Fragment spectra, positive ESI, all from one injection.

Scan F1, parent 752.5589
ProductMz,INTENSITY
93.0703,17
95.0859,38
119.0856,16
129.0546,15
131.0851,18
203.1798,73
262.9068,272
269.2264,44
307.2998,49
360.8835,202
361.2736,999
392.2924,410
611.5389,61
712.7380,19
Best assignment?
[M+H]+ of PE O-38:5, C43H78NO7P. RT 15.8 min.
Annotated peaks: 611.5389: C41H71O3+; 392.2924: C20H43NO4P+; 361.2736: C23H37O3+; 307.2998: C21H39O+; 269.2264: C20H29+; 203.1798: C15H23+

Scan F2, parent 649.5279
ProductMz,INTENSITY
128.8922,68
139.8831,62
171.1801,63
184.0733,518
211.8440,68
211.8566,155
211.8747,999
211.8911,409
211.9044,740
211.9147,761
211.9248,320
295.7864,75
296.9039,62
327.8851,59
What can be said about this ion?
[M+H]+ of SM 30:0;O2, C35H73N2O6P (rule-based lipid annotation). Only the total of carbons and double bonds is known. RT 15.8 min.

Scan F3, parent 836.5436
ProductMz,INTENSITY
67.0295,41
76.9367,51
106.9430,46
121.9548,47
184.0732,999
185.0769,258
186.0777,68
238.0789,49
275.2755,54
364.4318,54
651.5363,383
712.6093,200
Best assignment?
PS 40:6, C46H78NO10P, [M+H]+; phosphatidylserine by its class-specific fragments. RT 15.9 min.
Annotated peaks: 651.5363: C43H71O4+

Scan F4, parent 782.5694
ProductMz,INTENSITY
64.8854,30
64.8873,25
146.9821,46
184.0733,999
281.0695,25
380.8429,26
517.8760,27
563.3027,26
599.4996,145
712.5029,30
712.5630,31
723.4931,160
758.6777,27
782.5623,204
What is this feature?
[M+H]+ of PC 36:4, C44H80NO8P. RT 15.9 min.

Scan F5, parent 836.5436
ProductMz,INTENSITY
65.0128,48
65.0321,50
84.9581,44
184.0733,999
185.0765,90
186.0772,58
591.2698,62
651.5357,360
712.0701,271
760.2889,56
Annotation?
Lipid: PS 40:6 (C46H78NO10P, [M+H]+). Only the total of carbons and double bonds is known. RT 15.9 min.
Annotated peaks: 651.5357: C43H71O4+

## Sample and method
Source: Saccharomyces cerevisiae
Mass spectrometer: Q Exactive
Sample: method: LC-MS PRM, Q Exactive HF, C18 reverse phase; material: yeast lipid extract spiked with target lipid standards
Study: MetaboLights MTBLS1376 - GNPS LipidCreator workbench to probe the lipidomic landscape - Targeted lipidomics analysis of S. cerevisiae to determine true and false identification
